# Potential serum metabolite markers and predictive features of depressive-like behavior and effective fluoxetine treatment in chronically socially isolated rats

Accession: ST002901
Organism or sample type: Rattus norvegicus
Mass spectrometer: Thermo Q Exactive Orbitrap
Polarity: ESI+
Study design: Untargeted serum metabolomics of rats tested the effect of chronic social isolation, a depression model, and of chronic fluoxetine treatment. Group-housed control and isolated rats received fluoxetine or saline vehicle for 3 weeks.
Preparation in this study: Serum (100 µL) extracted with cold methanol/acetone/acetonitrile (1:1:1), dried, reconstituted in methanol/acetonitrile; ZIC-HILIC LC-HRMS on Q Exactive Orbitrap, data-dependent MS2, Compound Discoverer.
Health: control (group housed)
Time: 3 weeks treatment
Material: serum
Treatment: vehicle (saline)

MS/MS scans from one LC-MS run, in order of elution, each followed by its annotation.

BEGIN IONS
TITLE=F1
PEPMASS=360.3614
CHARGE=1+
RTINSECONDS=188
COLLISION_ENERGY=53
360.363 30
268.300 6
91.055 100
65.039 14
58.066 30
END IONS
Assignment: Cetalkonium, CCCCCCCCCCCCCCCC[N+](C)(C)Cc1ccccc1 or a close isomer (C25H46N, [M]+). Likely class: Benzene and substituted derivatives. (p = 0.96).
Ranked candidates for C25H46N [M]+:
  Cetalkonium, CCCCCCCCCCCCCCCC[N+](C)(C)Cc1ccccc1: 96%
  something else: 4%
Peak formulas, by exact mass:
  360.363: C25H46N+ (precursor)
  268.300: C18H38N+ (C7H8 lost)
  91.055: C7H7+
  65.039: C5H5+
  58.066: C3H8N+

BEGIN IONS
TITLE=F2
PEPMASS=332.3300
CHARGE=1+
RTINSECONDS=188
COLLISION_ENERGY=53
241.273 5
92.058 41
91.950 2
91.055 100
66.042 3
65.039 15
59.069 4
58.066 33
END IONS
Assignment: Benzyl-dimethyl-tetradecylammonium, CCCCCCCCCCCCCC[N+](C)(C)Cc1ccccc1 or a close isomer (C23H42N, [M]+). Likely class: Benzene and substituted derivatives. (p = 0.95).
Ranked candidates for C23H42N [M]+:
  Benzyl-dimethyl-tetradecylammonium, CCCCCCCCCCCCCC[N+](C)(C)Cc1ccccc1: 95%
  something else: 5%
Peak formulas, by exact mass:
  91.055: C7H7+
  65.039: C5H5+
  58.066: C3H8N+

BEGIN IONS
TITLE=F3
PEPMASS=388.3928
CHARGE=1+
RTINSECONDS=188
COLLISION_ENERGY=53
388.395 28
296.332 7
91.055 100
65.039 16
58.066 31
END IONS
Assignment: The ion is C27H50N+. Likely class: Benzene and substituted derivatives. (p = 1.00).
Peak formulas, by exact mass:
  388.395: C27H50N+ (precursor)
  296.332: C20H42N+ (C7H8 lost)
  91.055: C7H7+
  65.039: C5H5+
  58.066: C3H8N+

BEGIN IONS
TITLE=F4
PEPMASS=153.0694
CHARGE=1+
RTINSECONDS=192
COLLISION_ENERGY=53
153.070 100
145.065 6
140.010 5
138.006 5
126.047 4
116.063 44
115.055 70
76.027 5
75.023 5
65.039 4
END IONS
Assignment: The ion is C12H9+. Possibly formed in the source. (p = 0.98).
Peak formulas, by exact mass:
  153.070: C12H9+ (precursor)
  115.055: C9H7+ (C3H2 lost)
  65.039: C5H5+ (C7H4 lost)

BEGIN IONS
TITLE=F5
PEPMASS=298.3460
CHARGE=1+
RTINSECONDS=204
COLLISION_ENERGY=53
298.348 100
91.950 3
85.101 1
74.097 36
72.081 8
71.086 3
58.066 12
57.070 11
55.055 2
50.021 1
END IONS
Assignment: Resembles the [M]+ spectrum of cetrimonium (CCCCCCCCCCCCCCCC[N+](C)(C)C, m/z 284.3312); the precursor differs by +CH2. That gives C20H44N+. Likely change: one more CH2 (methylated form or homolog).
Peak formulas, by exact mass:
  298.348: C20H44N+ (precursor)
  85.101: C6H13+
  74.097: C4H12N+
  72.081: C4H10N+
  71.086: C5H11+
  58.066: C3H8N+
  57.070: C4H9+
  55.055: C4H7+

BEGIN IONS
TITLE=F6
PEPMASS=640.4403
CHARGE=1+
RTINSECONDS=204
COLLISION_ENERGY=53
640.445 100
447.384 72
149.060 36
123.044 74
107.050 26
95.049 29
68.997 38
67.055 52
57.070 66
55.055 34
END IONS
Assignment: C35H62NO9+; most likely C35H58O9 as [M+NH4]+. No structure assigned. (p = 0.93).
Ranked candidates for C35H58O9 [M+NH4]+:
  CCCCCCCCCCCCCCCCCCCCCC(=O)Cc1cc(O)cc(OC2OC(C(=O)O)C(O)C(O)C2O)c1 (in silico): 22%
  something else: 78%
Peak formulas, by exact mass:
  640.445: C35H62NO9+ (precursor)
  447.384: C29H51O3+
  149.060: C9H9O2+
  123.044: C7H7O2+
  107.050: C7H7O+
  95.049: C6H7O+
  68.997: C3HO2+
  67.055: C5H7+
  57.070: C4H9+
  55.055: C4H7+

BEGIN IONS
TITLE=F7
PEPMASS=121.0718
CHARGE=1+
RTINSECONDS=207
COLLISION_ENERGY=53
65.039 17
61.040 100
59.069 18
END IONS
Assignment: The ion is C2H9N4O2+. (p = 1.00)

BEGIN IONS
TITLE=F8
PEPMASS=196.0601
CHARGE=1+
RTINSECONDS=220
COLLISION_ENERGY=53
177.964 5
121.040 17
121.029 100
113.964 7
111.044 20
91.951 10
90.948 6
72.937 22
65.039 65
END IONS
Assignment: The ion is C9H10NO4+. (p = 1.00).
Peak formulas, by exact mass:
  121.029: C7H5O2+ (C2H5NO2 lost)
  111.044: C6H7O2+ (C3H3NO2 lost)
  65.039: C5H5+

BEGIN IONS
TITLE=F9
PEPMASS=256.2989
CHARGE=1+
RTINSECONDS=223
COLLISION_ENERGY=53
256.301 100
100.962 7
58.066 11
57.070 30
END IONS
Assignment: The ion is C17H38N+. Likely class: Organonitrogen compounds. (p = 0.92).
Peak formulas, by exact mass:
  256.301: C17H38N+ (precursor)
  58.066: C3H8N+
  57.070: C4H9+

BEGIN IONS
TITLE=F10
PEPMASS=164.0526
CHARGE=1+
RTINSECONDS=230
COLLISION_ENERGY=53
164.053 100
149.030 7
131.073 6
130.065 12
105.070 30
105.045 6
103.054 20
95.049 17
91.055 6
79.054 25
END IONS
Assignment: The ion is C9H10NS+. (p = 0.97).
Peak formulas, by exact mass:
  164.053: C9H10NS+ (precursor)
  149.030: C8H7NS+•
  131.073: C9H9N+•
  130.065: C9H8N+ (H2S lost)
  105.070: C8H9+ (CHNS lost)
  103.054: C8H7+ (CH3NS lost)
  91.055: C7H7+ (C2H3NS lost)
  79.054: C6H7+ (C3H3NS lost)

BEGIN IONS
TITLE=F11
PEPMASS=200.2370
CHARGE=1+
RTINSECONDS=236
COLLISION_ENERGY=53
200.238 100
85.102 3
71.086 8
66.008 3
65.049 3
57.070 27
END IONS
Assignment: The ion is C13H30N+. (p = 1.00).
Peak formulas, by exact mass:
  200.238: C13H30N+ (precursor)
  85.102: C6H13+
  71.086: C5H11+
  57.070: C4H9+

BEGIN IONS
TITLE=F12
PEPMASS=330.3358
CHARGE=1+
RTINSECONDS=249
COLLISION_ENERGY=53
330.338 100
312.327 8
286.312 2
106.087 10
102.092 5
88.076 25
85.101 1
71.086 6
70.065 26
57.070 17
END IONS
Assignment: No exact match. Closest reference: Lauryldiethanolamine, CCCCCCCCCCCCN(CCO)CCO ([M+H]+ 274.2741), shifted by +56.0626 (+C4H8). That gives C20H43NO2 ([M+H]+). Suggests C4H8 more (longer chain).
Peak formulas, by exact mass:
  330.338: C20H44NO2+ (precursor)
  312.327: C20H42NO+ (H2O lost)
  286.312: C18H40NO+ (C2H4O lost)
  106.087: C4H12NO2+
  102.092: C5H12NO+
  88.076: C4H10NO+
  85.101: C6H13+
  71.086: C5H11+
  70.065: C4H8N+
  57.070: C4H9+

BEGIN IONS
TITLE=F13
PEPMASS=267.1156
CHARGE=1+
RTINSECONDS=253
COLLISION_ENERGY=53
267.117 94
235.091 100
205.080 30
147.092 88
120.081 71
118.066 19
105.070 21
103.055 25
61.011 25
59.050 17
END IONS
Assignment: C13H19N2O2S+; most likely C13H18N2O2S as [M+H]+. No structure assigned. Likely class: Benzene and substituted derivatives. (p = 0.92).
Peak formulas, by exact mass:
  267.117: C13H19N2O2S+ (precursor)
  235.091: C12H15N2OS+ (CH4O lost)
  205.080: C11H13N2S+ (C2H6O2 lost)
  147.092: C9H11N2+
  120.081: C8H10N+
  118.066: C8H8N+
  105.070: C8H9+
  103.055: C8H7+
  61.011: C2H5S+
  59.050: C3H7O+

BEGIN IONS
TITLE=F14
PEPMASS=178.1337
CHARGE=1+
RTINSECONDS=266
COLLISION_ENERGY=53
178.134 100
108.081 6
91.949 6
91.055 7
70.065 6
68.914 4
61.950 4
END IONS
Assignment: C10H16N3+; most likely C10H15N3 as [M+H]+. No structure assigned. (p = 0.90).
Ranked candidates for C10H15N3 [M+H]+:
  Bethanidine, CN=C(NC)NCc1ccccc1: 49%
  N'-benzyl-N-(dimethylamino)methanimidamide, CN(C)NC=NCc1ccccc1: 3%
  2-benzyl-1,1-dimethylguanidine, CN(C)C(N)=NCc1ccccc1: 3%
  something else: 45%
Peak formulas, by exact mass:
  178.134: C10H16N3+ (precursor)
  108.081: C7H10N+ (C3H6N2 lost)
  91.055: C7H7+ (C3H9N3 lost)
  70.065: C4H8N+

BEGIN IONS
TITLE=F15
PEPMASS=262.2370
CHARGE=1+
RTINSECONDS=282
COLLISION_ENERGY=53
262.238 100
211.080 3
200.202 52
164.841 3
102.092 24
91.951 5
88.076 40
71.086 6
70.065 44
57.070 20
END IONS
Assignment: The ion is C14H32NO3+. (p = 1.00).
Peak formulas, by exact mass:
  262.238: C14H32NO3+ (precursor)
  200.202: C12H26NO+ (C2H6O2 lost)
  102.092: C5H12NO+
  88.076: C4H10NO+
  71.086: C5H11+
  70.065: C4H8N+
  57.070: C4H9+

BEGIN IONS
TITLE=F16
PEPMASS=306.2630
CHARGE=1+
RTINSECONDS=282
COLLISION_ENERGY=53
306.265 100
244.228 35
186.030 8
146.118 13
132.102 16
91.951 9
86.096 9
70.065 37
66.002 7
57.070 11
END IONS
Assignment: C16H36NO4+; most likely C16H35NO4 as [M+H]+. No structure assigned. (p = 0.92).
Ranked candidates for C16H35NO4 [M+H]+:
  2-[2-[2-(2-hydroxyethoxy)ethyl-octylamino]ethoxy]ethanol, CCCCCCCCN(CCOCCO)CCOCCO: 48%
  something else: 52%
Peak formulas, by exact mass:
  306.265: C16H36NO4+ (precursor)
  244.228: C14H30NO2+ (C2H6O2 lost)
  146.118: C7H16NO2+
  132.102: C6H14NO2+
  86.096: C5H12N+
  70.065: C4H8N+
  57.070: C4H9+

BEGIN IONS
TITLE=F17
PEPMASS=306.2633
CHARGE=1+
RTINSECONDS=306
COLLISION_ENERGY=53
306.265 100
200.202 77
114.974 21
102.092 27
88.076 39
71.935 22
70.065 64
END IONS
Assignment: C16H36NO4+; most likely C16H35NO4 as [M+H]+. No structure assigned. Likely class: Organonitrogen compounds. (p = 0.95).
Peak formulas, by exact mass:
  306.265: C16H36NO4+ (precursor)
  200.202: C12H26NO+
  102.092: C5H12NO+
  88.076: C4H10NO+
  70.065: C4H8N+

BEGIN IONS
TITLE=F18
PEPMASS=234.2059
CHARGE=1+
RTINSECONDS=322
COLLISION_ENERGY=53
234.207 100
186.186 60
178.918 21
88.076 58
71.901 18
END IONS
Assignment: The ion is C12H28NO3+. (p = 0.94).
Ranked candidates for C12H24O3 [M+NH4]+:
  12-Hydroxy lauric acid, O=C(O)CCCCCCCCCCCO: 27%
  something else: 73%
Peak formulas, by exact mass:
  234.207: C12H28NO3+ (precursor)
  186.186: C11H24NO+ (CH4O2 lost)
  88.076: C4H10NO+

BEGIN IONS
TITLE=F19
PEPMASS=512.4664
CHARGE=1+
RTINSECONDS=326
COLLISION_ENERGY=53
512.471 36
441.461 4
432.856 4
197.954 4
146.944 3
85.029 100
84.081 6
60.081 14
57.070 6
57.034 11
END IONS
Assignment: The ion is C31H62NO4+. (p = 1.00).
Peak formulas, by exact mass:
  512.471: C31H62NO4+ (precursor)
  85.029: C4H5O2+
  84.081: C5H10N+
  60.081: C3H10N+
  57.070: C4H9+
  57.034: C3H5O+

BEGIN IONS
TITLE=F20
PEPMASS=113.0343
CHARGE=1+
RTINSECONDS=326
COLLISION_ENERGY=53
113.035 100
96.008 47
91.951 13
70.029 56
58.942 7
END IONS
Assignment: C4H5N2O2+; most likely C4H4N2O2 as [M+H]+. No structure assigned. (p = 0.99).
Ranked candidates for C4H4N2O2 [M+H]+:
  Uracil, O=c1cc[nH]c(=O)[nH]1: 25%
  4-iminooxazin-3-one, N=c1cco[nH]c1=O: 9%
  something else: 66%
Peak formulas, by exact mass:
  113.035: C4H5N2O2+ (precursor)
  96.008: C4H2NO2+ (NH3 lost)
  70.029: C3H4NO+ (HNCO lost)

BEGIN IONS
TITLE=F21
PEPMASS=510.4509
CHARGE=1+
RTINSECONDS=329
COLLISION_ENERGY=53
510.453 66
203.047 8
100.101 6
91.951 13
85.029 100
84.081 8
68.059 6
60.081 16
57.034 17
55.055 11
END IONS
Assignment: The ion is C31H60NO4+. Likely class: Fatty Acyls. (p = 0.99).
Peak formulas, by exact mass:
  510.453: C31H60NO4+ (precursor)
  85.029: C4H5O2+
  84.081: C5H10N+
  60.081: C3H10N+
  57.034: C3H5O+
  55.055: C4H7+

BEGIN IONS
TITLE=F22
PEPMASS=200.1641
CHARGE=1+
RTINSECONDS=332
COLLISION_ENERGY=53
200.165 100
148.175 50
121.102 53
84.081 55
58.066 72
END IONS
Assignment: The ion is C11H22NO2+. (p = 0.93).
Ranked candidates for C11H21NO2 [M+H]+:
  CC1CN(C)CC2C1CCC2(O)CO (in silico): 6%
  CC1CN(C)CC2C1C(O)CC2(C)O (in silico): 4%
  something else: 90%
Peak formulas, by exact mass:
  200.165: C11H22NO2+ (precursor)
  121.102: C9H13+ (C2H9NO2 lost)
  84.081: C5H10N+
  58.066: C3H8N+

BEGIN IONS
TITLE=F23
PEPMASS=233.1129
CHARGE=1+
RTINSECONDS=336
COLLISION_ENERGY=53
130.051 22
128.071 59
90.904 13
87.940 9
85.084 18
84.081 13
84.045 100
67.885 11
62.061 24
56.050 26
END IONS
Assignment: C9H17N2O5+; most likely C9H16N2O5 as [M+H]+. No structure assigned. Likely class: Carboxylic acids and derivatives. (p = 0.96).
Ranked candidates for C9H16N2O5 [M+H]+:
  2-acetamido-5-(2-hydroxyethylamino)-5-oxopentanoic acid, CC(=O)NC(CCC(=O)NCCO)C(=O)O (in silico): 16%
  something else: 84%
Peak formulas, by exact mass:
  130.051: C5H8NO3+
  128.071: C6H10NO2+
  84.081: C5H10N+
  84.045: C4H6NO+
  62.061: C2H8NO+
  56.050: C3H6N+

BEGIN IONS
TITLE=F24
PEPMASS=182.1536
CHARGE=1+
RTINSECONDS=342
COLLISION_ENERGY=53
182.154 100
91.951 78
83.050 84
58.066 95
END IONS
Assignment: The ion is C11H20NO+. (p = 0.96).
Peak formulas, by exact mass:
  182.154: C11H20NO+ (precursor)
  83.050: C5H7O+ (C6H13N lost)
  58.066: C3H8N+

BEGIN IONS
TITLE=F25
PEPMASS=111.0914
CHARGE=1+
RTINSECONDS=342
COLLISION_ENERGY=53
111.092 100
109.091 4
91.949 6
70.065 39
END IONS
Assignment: The ion is C6H11N2+. (p = 0.98).
Peak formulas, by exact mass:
  111.092: C6H11N2+ (precursor)
  70.065: C4H8N+ (C2H3N lost)

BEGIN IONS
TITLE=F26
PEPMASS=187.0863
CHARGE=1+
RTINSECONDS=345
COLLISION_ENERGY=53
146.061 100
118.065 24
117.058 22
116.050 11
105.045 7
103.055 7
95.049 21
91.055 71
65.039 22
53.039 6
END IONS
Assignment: The ion is C11H11N2O+. (p = 0.99).
Peak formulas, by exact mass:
  146.061: C9H8NO+ (C2H3N lost)
  118.065: C8H8N+ (C3H3NO lost)
  117.058: C8H7N+•
  116.050: C8H6N+ (C3H5NO lost)
  105.045: C6H5N2+ (C5H6O lost)
  103.055: C8H7+ (C3H4N2O lost)
  95.049: C6H7O+ (C5H4N2 lost)
  91.055: C7H7+ (C4H4N2O lost)
  65.039: C5H5+
  53.039: C4H5+

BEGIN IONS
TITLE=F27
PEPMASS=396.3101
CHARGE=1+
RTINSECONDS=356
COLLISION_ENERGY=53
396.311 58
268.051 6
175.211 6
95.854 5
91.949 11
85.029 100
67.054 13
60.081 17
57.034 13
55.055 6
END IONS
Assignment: The ion is C23H42NO4+. Likely class: Fatty Acyls. (p = 1.00).
Peak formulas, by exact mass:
  396.311: C23H42NO4+ (precursor)
  85.029: C4H5O2+
  67.054: C5H7+
  60.081: C3H10N+
  57.034: C3H5O+
  55.055: C4H7+

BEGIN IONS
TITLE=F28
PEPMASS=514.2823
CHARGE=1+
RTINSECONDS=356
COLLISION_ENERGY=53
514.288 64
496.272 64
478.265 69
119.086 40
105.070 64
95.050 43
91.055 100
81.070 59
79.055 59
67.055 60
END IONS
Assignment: The ion is best explained as C26H44NO7S+.
Peak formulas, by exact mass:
  514.288: C26H44NO7S+ (precursor)
  478.265: C26H40NO5S+ (2 H2O lost)
  119.086: C9H11+
  105.070: C8H9+
  95.050: C6H7O+
  91.055: C7H7+
  81.070: C6H9+
  79.055: C6H7+
  67.055: C5H7+

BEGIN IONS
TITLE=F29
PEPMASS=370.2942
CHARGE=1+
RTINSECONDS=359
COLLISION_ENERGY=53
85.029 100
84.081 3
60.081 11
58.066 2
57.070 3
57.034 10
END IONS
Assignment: The ion is C21H40NO4+. Likely class: Fatty Acyls. (p = 1.00).
Peak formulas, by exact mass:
  85.029: C4H5O2+
  60.081: C3H10N+
  57.034: C3H5O+

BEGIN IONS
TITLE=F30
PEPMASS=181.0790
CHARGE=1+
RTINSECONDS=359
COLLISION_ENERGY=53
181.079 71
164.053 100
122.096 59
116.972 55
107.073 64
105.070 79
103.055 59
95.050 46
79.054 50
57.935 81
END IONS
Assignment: C9H13N2S+; most likely C9H12N2S as [M+H]+. No structure assigned. Likely class: Benzene and substituted derivatives. (p = 0.97).
Ranked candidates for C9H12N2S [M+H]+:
  (2,6-dimethylphenyl)thiourea, Cc1cccc(C)c1NC(N)=S: 18%
  something else: 82%
Peak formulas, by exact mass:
  181.079: C9H13N2S+ (precursor)
  164.053: C9H10NS+ (NH3 lost)
  122.096: C8H12N+ (CHNS lost)
  107.073: C7H9N+•
  105.070: C8H9+ (CH4N2S lost)
  103.055: C8H7+ (CH6N2S lost)
  79.054: C6H7+

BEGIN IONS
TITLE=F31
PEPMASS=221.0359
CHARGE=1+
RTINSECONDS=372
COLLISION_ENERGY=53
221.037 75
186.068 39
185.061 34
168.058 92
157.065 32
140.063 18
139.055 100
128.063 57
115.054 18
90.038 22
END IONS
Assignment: The ion is C12H10ClO2+. Likely class: Benzene and substituted derivatives. (p = 1.00).
Peak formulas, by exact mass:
  221.037: C12H10ClO2+ (precursor)
  186.068: C12H10O2+•
  185.061: C12H9O2+ (HCl lost)
  168.058: C12H8O+•
  157.065: C11H9O+ (CHClO lost)
  140.063: C11H8+•
  139.055: C11H7+ (CH3ClO2 lost)
  128.063: C10H8+•
  115.054: C9H7+

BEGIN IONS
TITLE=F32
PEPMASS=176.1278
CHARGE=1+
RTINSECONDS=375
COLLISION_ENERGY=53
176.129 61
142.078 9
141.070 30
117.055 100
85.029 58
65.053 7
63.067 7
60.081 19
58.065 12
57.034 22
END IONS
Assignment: C8H18NO3+; most likely C8H18NO3 as [M]+. No structure assigned. (p = 0.78).
Ranked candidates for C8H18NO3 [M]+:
  [(2R)-2-hydroxy-4-methoxy-4-oxobutyl]-trimethylazanium, COC(=O)CC(O)C[N+](C)(C)C: 49%
  something else: 51%
Peak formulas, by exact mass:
  176.129: C8H18NO3+ (precursor)
  117.055: C5H9O3+ (C3H9N lost)
  85.029: C4H5O2+ (C4H13NO lost)
  60.081: C3H10N+
  58.065: C3H8N+
  57.034: C3H5O+

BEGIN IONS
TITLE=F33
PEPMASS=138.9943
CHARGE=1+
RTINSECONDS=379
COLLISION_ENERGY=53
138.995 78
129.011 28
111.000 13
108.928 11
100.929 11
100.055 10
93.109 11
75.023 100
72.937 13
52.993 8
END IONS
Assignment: The ion is C7H4ClO+. Possibly formed in the source. (p = 0.93).
Peak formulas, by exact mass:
  138.995: C7H4ClO+ (precursor)
  111.000: C6H4Cl+ (CO lost)

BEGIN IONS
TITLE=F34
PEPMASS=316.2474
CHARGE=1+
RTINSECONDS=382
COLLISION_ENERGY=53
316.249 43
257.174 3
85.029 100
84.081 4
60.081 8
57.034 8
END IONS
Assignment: Level 3: CAR 10:0 | C17H33NO4 | [M+H]+.
Peak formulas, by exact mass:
  316.249: C17H34NO4+ (precursor)
  85.029: C4H5O2+
  84.081: C5H10N+
  60.081: C3H10N+
  57.034: C3H5O+

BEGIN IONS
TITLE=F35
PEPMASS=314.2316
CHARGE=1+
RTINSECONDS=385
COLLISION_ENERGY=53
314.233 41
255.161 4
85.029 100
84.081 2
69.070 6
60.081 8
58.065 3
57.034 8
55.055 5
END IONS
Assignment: [M+H]+ of CAR 10:1, C17H31NO4 (rule-based lipid annotation).
Peak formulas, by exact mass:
  314.233: C17H32NO4+ (precursor)
  85.029: C4H5O2+
  69.070: C5H9+
  60.081: C3H10N+
  57.034: C3H5O+
  55.055: C4H7+

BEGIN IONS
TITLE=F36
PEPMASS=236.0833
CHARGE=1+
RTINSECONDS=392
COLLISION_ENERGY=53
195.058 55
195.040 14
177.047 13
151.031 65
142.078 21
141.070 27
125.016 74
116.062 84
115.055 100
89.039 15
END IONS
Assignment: The ion is C13H15ClNO+. (p = 0.92).
Peak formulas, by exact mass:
  195.058: C11H12ClO+ (C2H3N lost)
  177.047: C11H10Cl+ (C2H5NO lost)
  151.031: C9H8Cl+ (C4H7NO lost)
  142.078: C11H10+•
  141.070: C11H9+ (C2H6ClNO lost)
  125.016: C7H6Cl+
  116.062: C9H8+•
  115.055: C9H7+
  89.039: C7H5+

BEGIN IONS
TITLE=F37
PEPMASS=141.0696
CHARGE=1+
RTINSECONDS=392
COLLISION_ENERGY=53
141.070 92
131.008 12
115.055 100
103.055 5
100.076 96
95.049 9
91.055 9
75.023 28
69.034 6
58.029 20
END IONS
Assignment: The ion is C11H9+. Possibly formed in the source. (p = 0.97).
Peak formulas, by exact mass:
  141.070: C11H9+ (precursor)
  115.055: C9H7+ (C2H2 lost)
  103.055: C8H7+ (C3H2 lost)
  91.055: C7H7+ (C4H2 lost)

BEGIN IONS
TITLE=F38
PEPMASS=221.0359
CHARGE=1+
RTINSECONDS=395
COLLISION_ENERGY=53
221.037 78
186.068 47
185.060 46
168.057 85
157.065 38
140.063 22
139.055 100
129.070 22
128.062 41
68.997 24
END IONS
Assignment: The ion is C12H10ClO2+. Likely class: Benzene and substituted derivatives. (p = 1.00).
Peak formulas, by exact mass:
  221.037: C12H10ClO2+ (precursor)
  186.068: C12H10O2+•
  185.060: C12H9O2+ (HCl lost)
  168.057: C12H8O+•
  157.065: C11H9O+ (CHClO lost)
  140.063: C11H8+•
  139.055: C11H7+ (CH3ClO2 lost)
  129.070: C10H9+ (C2HClO2 lost)
  128.062: C10H8+•
  68.997: C3HO2+
